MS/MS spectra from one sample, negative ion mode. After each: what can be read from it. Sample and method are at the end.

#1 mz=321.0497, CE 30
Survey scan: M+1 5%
77.065: 6
78.957: 36 (O3P-)
89.075: 5
96.968: 12 (H2O4P-)
125.035: 46
159.144: 5
195.006: 100 (C5H8O6P-)
215.971: 7
The ion is C10H14N2O8P-. (p = 1.00). RT 120 s.

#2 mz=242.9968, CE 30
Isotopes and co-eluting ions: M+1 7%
110.024: 10
119.049: 14 (C8H7O-)
163.039: 100 (C9H7O3-)
164.042: 6
200.056: 6
242.997: 6 (C9H7O6S- (precursor))
C9H7O6S-; most likely C9H8O6S as [M-H]-. No structure assigned. Class: Cinnamic acids and derivatives. (p = 0.98). RT 120 s.

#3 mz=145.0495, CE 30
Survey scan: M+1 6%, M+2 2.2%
57.033: 42 (C3H5O-)
59.012: 12 (C2H3O2-)
71.012: 15
83.049: 21 (C5H7O-)
99.043: 11 (C5H7O2-)
101.059: 45 (C5H9O2-)
102.055: 19
115.919: 12
127.039: 49 (C6H7O3-)
145.050: 100 (C6H9O4- (precursor))
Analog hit: 3-Hydroxyglutaric acid | O=C(O)CC(O)CC(=O)O | [M-H]- | delta -1.9793 | +CH2 -O. Formula C6H10O4, [M-H]-. The link is tentative. RT 122 s.

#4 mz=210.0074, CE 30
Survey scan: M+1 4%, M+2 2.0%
79.956: 4
80.963: 5 (HO3S-)
94.979: 2 (CH3O3S-)
102.018: 2 (C3H4NO3-)
106.979: 5 (C2H3O3S-)
108.995: 5 (C2H5O3S-)
124.039: 4
149.985: 20 (C3H4NO4S-)
186.954: 1
210.007: 100 (C5H8NO6S- (precursor))
The ion is C5H8NO6S-. Class: Carboxylic acids and derivatives. (p = 1.00). RT 123 s.

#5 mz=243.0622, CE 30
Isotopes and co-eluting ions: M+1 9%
110.023: 7 (C5H4NO2-)
140.034: 10 (C6H6NO3-)
153.029: 100 (C6H5N2O3-)
154.033: 4
183.041: 12 (C7H7N2O4-)
243.062: 6 (C9H11N2O6- (precursor))
[M-H]-, C9H12N2O6, O=c1[nH]cc(C2OC(CO)C(O)C2O)c(=O)[nH]1, Pseudouridine [level 2]. (Nucleoside and nucleotide analogues). RT 123 s.

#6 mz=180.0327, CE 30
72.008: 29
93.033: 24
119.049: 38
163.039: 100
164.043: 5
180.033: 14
No confident match or formula. RT 124 s.

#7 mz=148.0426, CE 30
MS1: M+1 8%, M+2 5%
59.012: 3 (C2H3O2-)
60.974: 6 (CHOS-)
70.028: 3 (C3H4NO-)
72.992: 3
75.007: 3
100.039: 48 (C4H6NO2-)
120.065: 5
134.022: 3
148.043: 100 (C5H10NO2S- (precursor))
The ion is C5H10NO2S-. (p = 1.00). RT 124 s.

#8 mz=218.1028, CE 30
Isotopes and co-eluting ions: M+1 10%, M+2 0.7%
71.012: 9 (C3H3O2-)
88.039: 100 (C3H6NO2-)
146.081: 50 (C6H12NO3-)
218.103: 24 (C9H16NO5- (precursor))
The ion is C9H16NO5-. (p = 1.00). RT 124 s.

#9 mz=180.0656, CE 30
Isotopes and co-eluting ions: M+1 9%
72.008: 16 (C2H2NO2-)
93.033: 15 (C6H5O- (*c1ccc(O)cc1))
119.049: 23 (C8H7O-)
163.039: 55 (C9H7O3-)
164.042: 4
180.066: 100 (C9H10NO3- (precursor))
Neutral formula C9H11NO3 ([M-H]-); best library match Tyrosine, SMILES NC(Cc1ccc(O)cc1)C(=O)O. (Organic acids and derivatives > Carboxylic acids and derivatives). RT 124 s.

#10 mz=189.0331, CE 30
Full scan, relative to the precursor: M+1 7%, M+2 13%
70.028: 5 (C3H4NO-)
74.023: 33 (C2H4NO2-)
96.032: 12
99.055: 15 (C4H7N2O-)
111.055: 22 (C5H7N2O-)
112.039: 18 (C5H6NO2-)
116.070: 18
143.045: 69 (C5H7N2O3-)
155.045: 100 (C6H7N2O3-)
189.033: 18 (C6H9N2O3S- (precursor))
C6H9N2O3S-; most likely C6H10N2O3S as [M-H]-. No structure assigned. Class: Carboxylic acids and derivatives. (p = 0.97). RT 125 s.
Chance of each structure for C6H10N2O3S [M-H]-: 0.23 2-[[(4R)-1,3-thiazolidine-4-carbonyl]amino]acetic acid, O=C(O)CNC(=O)C1CSCN1 (in silico); 0.77 not listed

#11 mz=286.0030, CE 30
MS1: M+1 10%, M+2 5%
160.039: 7 (C9H6NO2-)
162.055: 35 (C9H8NO2-)
206.046: 100 (C10H8NO4-)
207.049: 7
270.054: 5
286.004: 35
C10H8NO7S-; most likely C10H9NO7S as [M-H]-. No structure assigned. (p = 0.99). RT 125 s.

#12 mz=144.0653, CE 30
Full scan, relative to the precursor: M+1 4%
57.033: 5 (C3H5O-)
74.023: 100 (C2H4NO2-)
100.075: 10 (C5H10NO-)
101.059: 5 (C5H9O2-)
144.065: 25 (C6H10NO3- (precursor))
C6H10NO3-; most likely C6H11NO3 as [M-H]-. No structure assigned. Class: Carboxylic acids and derivatives. (p = 0.96). RT 126 s.
Chance of each structure for C6H11NO3 [M-H]-: 0.15 N-Isobutyrylglycine, CC(C)C(=O)NCC(=O)O; 0.10 N-butyrylglycine, CCCC(=O)NCC(=O)O; 0.75 not listed

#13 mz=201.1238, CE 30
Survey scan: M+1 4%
74.023: 64 (C2H4NO2-)
82.028: 3 (C4H4NO-)
110.023: 17 (C5H4NO2-)
114.054: 8 (C5H8NO2-)
131.081: 7 (C5H11N2O2-)
141.102: 10 (C7H13N2O-)
156.077: 24
156.102: 3 (C8H14NO2-)
157.133: 9 (C8H17N2O-)
201.124: 100 (C9H17N2O3- (precursor))
The ion is C9H17N2O3-. (p = 0.99). RT 126 s.

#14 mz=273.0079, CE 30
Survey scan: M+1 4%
89.023: 13 (C3H5O3-)
116.927: 5
149.060: 10 (C9H9O2-)
178.026: 7
193.050: 100 (C10H9O4-)
194.053: 5
C10H9O7S-; most likely C10H10O7S as [M-H]-. No structure assigned. (p = 0.98). RT 126 s.
Chance of each structure for C10H10O7S [M-H]-: 0.48 ferulic acid 4-sulfate, COc1cc(C=CC(=O)O)ccc1OS(=O)(=O)O; 0.09 Isoferulic acid 3-sulfate, COc1ccc(C=CC(=O)O)cc1OS(=O)(=O)O; 0.43 not listed

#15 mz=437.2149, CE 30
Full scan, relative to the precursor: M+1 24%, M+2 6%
88.039: 35 (C3H6NO2-)
100.002: 15 (C3H2NO3-)
134.046: 5 (C4H8NO4-)
146.081: 7 (C6H12NO3-)
194.046: 19
218.103: 100 (C9H16NO5-)
The ion is C18H33N2O10-. (p = 1.00). RT 126 s.

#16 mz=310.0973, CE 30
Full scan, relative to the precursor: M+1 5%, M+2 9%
101.023: 6 (C4H5O3-)
123.048: 5 (C4H11O2S-)
128.035: 6 (C5H6NO3-)
148.043: 100 (C5H10NO2S-)
151.025: 19 (C4H7O6-)
177.214: 5
180.064: 5 (C9H10NO3-)
190.054: 5 (C7H12NO3S-)
217.178: 5
264.020: 12
C11H20NO7S-; most likely C11H21NO7S as [M-H]-. No structure assigned. (p = 0.93). RT 127 s.

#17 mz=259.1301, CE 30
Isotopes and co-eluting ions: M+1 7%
65.039: 4 (C5H5-)
128.034: 100 (C5H6NO3-)
130.086: 71 (C6H12NO2-)
197.129: 6 (C10H17N2O2-)
232.049: 9
232.295: 5
The ion is C11H19N2O5-. (p = 1.00). RT 131 s.

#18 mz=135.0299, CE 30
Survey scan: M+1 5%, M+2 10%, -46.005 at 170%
92.024: 36 (C4H2N3-)
135.030: 100 (C5H3N4O- (precursor))
The ion is C5H3N4O-. Class: Imidazopyrimidines. (p = 1.00). RT 131 s.

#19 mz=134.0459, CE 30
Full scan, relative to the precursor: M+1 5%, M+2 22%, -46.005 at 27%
92.024: 100 (C4H2N3-)
107.035: 7 (C4H3N4-)
115.002: 5
134.046: 75 (C5H4N5- (precursor))
The ion is C5H4N5-. (p = 1.00). RT 132 s.

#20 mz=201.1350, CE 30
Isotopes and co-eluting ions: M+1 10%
59.012: 6 (C2H3O2-)
60.056: 5
74.023: 5 (C2H4NO2-)
114.054: 29 (C5H8NO2-)
130.086: 10 (C6H12NO2-)
131.081: 27 (C5H11N2O2-)
156.077: 100 (C6H10N3O2-)
201.136: 51 (C8H17N4O2- (precursor))
C8H17N4O2-; most likely C8H18N4O2 as [M-H]-. No structure assigned. Class: Carboxylic acids and derivatives. (p = 0.98). RT 151 s.
Chance of each structure for C8H18N4O2 [M-H]-: 0.14 N,N-dimethylarginine, [H]N=C(NCCCC(N)C(=O)O)N(C)C; 0.86 not listed

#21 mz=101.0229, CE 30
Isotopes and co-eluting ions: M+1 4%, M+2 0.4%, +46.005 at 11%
57.033: 100 (C3H5O-)
59.012: 29 (C2H3O2-)
71.012: 23 (C3H3O2-)
73.028: 40 (C3H5O2-)
101.023: 72 (C4H5O3- (precursor))
The ion is C4H5O3-. (p = 1.00). RT 154 s.

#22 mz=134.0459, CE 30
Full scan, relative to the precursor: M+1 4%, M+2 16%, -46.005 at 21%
92.024: 100 (C4H2N3-)
104.985: 4
107.035: 6 (C4H3N4-)
115.002: 5
134.046: 85 (C5H4N5- (precursor))
The ion is C5H4N5-. (p = 1.00). RT 156 s.

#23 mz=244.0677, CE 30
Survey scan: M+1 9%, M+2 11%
110.023: 14 (C5H4NO2-)
130.086: 20
165.055: 46
216.072: 100 (C6H10N5O4-)
216.969: 10
217.074: 13
244.067: 20 (C7H10N5O5- (precursor))
Best formula C7H11N5O5 as [M-H]-; not identified further. RT 179 s.

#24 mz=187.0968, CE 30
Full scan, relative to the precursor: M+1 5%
59.012: 4 (C2H3O2-)
99.924: 4
125.096: 100 (C8H13O-)
126.099: 5
130.086: 5
169.086: 4 (C9H13O3-)
187.096: 75 (C9H15O4- (precursor))
C9H15O4-; most likely C9H16O4 as [M-H]-. No structure assigned. Class: Fatty Acyls. (p = 0.99). RT 206 s.
Chance of each structure for C9H16O4 [M-H]-: 0.36 Azelaic acid, O=C(O)CCCCCCCC(=O)O; 0.64 not listed

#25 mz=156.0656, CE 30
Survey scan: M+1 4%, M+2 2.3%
56.946: 5
63.991: 6
74.023: 13 (C2H4NO2-)
87.007: 7 (C3H3O3-)
111.018: 7
112.039: 8 (C5H6NO2-)
112.075: 15 (C6H10NO-)
113.059: 15 (C6H9O2-)
114.055: 25 (C5H8NO2-)
156.066: 100 (C7H10NO3- (precursor))
Ion formula probably C7H10NO3-. (p = 0.67). RT 261 s.
Chance of each structure for C7H11NO3 [M-H]-: 0.13 CC(C)=CC(=O)NCC(=O)O; 0.08 Tiglylglycine, CC=C(C)C(=O)NCC(=O)O; 0.79 not listed

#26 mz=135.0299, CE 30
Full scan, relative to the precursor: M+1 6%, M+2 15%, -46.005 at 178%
92.024: 37 (C4H2N3-)
135.030: 100 (C5H3N4O- (precursor))
The ion is C5H3N4O-. Class: Imidazopyrimidines. (p = 1.00). RT 268 s.

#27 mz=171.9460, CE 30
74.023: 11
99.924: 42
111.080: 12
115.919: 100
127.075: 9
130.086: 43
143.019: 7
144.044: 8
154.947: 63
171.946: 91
Unassigned. RT 270 s.

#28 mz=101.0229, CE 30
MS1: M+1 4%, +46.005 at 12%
55.017: 6 (C3H3O-)
57.033: 100 (C3H5O-)
59.012: 25 (C2H3O2-)
71.012: 26 (C3H3O2-)
73.028: 38 (C3H5O2-)
101.023: 69 (C4H5O3- (precursor))
The ion is C4H5O3-. (p = 1.00). RT 291 s.

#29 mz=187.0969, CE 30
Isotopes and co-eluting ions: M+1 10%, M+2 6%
59.012: 9 (C2H3O2-)
79.956: 20
99.924: 18
108.044: 7
112.846: 5
116.070: 7
125.096: 100 (C8H13O-)
144.102: 7
187.096: 72 (C9H15O4- (precursor))
C9H15O4-; most likely C9H16O4 as [M-H]-. No structure assigned. Class: Fatty Acyls. (p = 0.98). RT 305 s.
Chance of each structure for C9H16O4 [M-H]-: 0.27 Azelaic acid, O=C(O)CCCCCCCC(=O)O; 0.11 3,4-dimethylheptanedioic acid, CC(CCC(=O)O)C(C)CC(=O)O; 0.09 3-ethylheptanedioic acid, CCC(CCCC(=O)O)CC(=O)O; 0.53 not listed

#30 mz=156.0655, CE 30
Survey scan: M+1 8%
74.023: 52 (C2H4NO2-)
96.044: 4 (C5H6NO-)
102.072: 2
111.018: 4
112.075: 47 (C6H10NO-)
113.059: 12 (C6H9O2-)
114.054: 17 (C5H8NO2-)
128.033: 3 (C5H6NO3-)
156.066: 100 (C7H10NO3- (precursor))
Ion formula probably C7H10NO3-. (p = 0.67). RT 306 s.
Chance of each structure for C7H11NO3 [M-H]-: 0.13 CC(C)=CC(=O)NCC(=O)O; 0.08 Tiglylglycine, CC=C(C)C(=O)NCC(=O)O; 0.79 not listed

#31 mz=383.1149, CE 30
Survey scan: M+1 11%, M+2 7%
86.989: 6 (C3H3OS-)
134.046: 100
[M-H]- of C14H20N6O5S: S-adenosylhomocysteine, Nc1ncnc2c1ncn2C1OC(CSCCC(N)C(=O)O)C(O)C1O. Class: 5'-deoxyribonucleosides. (p = 0.95). RT 310 s.
Chance of each structure for C14H20N6O5S [M-H]-: 0.95 S-adenosylhomocysteine, Nc1ncnc2c1ncn2C1OC(CSCCC(N)C(=O)O)C(O)C1O; 0.05 not listed

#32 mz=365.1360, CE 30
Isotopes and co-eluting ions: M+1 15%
102.018: 14 (C3H4NO3-)
130.065: 5 (C9H8N-)
158.059: 5 (C10H8NO-)
201.103: 12 (C12H13N2O-)
217.097: 22 (C12H13N2O2-)
227.082: 4 (C13H11N2O2-)
245.093: 100 (C13H13N2O3-)
246.097: 4
C17H21N2O7-; most likely C17H22N2O7 as [M-H]-. No structure assigned. (p = 0.98). RT 313 s.
Chance of each structure for C17H22N2O7 [M-H]-: 0.25 Tryptophan 2-C-mannoside, NC(Cc1c(C2OC(CO)C(O)C(O)C2O)[nH]c2ccccc12)C(=O)O; 0.06 O=CC(NC(Cc1c[nH]c2ccccc12)C(=O)O)C(O)C(O)C(O)CO (in silico); 0.04 O=C(NCCc1c[nH]c2ccccc12)C(=O)C(O)C(O)C(O)C(O)CO (in silico); 0.65 not listed

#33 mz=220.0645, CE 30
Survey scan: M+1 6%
71.048: 10 (C4H7O-)
128.070: 44 (C6H10NO2-)
134.035: 10
172.061: 46 (C7H10NO4-)
176.073: 10 (C7H14NO2S-)
194.986: 10
206.021: 8
220.064: 100 (C8H14NO4S- (precursor))
C8H14NO4S-; most likely C8H15NO4S as [M-H]-. No structure assigned. Class: Carboxylic acids and derivatives. (p = 0.95). RT 319 s.
Chance of each structure for C8H15NO4S [M-H]-: 0.13 N-lactoyl-Methionine, CSCCC(NC(=O)C(C)O)C(=O)O; 0.10 2-(1-carboxyethylamino)-4-methylsulfanylbutanoic acid, CSCCC(NC(C)C(=O)O)C(=O)O; 0.77 not listed

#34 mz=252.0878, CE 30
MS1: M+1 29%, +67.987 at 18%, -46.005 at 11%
88.039: 100 (C3H6NO2-)
107.049: 4 (C7H7O- (*Cc1ccc(O)cc1))
119.049: 15 (C8H7O-)
136.075: 6 (C8H10NO-)
146.045: 17 (C5H8NO4- (*C(N=C(O)C(C)O)C(=O)O))
163.039: 5 (C9H7O3- (*C(Cc1ccc(O)cc1)C(=O)O))
180.066: 5 (C9H10NO3-)
208.097: 23 (C11H14NO3-)
252.088: 56 (C12H14NO5- (precursor))
Putatively N-Lactoyl-tyrosine (N-Lac-Tyr) (C12H15NO5, [M-H]-): CC(O)C(O)=NC(Cc1ccc(O)cc1)C(=O)O. RT 325 s.

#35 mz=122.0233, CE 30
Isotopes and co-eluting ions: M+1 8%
66.033: 3 (C4H4N-)
94.028: 39 (C5H4NO-)
95.012: 5 (C5H3O2-)
122.024: 100 (C6H4NO2- (precursor))
C6H4NO2-; most likely C6H5NO2 as [M-H]-. No structure assigned. (p = 0.89). RT 334 s.

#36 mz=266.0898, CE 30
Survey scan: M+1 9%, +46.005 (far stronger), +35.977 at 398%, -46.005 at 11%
134.046: 100 (C5H4N5-)
151.025: 4 (C5H3N4O2-)
266.089: 6 (C10H12N5O4- (precursor))
The ion is C10H12N5O4-. Class: Purine nucleosides. Another ion of the same compound would help confirm this. (p = 0.98). RT 346 s.

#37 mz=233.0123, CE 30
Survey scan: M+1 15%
79.956: 6
80.963: 4 (HO3S-)
123.044: 6 (C7H7O2-)
153.055: 100 (C8H9O3-)
233.013: 68 (C8H9O6S- (precursor))
C8H9O6S-; most likely C8H10O6S as [M-H]-. No structure assigned. Class: Organic sulfuric acids and derivatives. (p = 1.00). RT 352 s.
Chance of each structure for C8H10O6S [M-H]-: 0.09 Hydroxy Tyrosol 4-Sulfate, O=S(=O)(O)Oc1ccc(CCO)cc1O; 0.06 Hydroxytyrosol 3'-sulfate, O=S(=O)(O)Oc1cc(CCO)ccc1O; 0.85 not listed

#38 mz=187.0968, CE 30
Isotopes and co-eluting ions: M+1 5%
99.924: 9
125.096: 100 (C8H13O-)
126.099: 14
187.097: 29 (C9H15O4- (precursor))
Azelaic acid, C9H16O4, [M-H]-, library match (level 2). SMILES O=C(O)CCCCCCCC(=O)O In shorthand, FA 9:1;O2. Class: Lipids and lipid-like molecules > Fatty Acyls. RT 354 s.

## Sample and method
Organism or sample type: Mus musculus
Acquired on: Thermo Q Exactive Orbitrap
Strain: C57BL/6
Treatment: unilateral ischemia-reperfusion (UIR)
Material: kidney
Method: negative mode
Time: day 21 after surgery
Sample: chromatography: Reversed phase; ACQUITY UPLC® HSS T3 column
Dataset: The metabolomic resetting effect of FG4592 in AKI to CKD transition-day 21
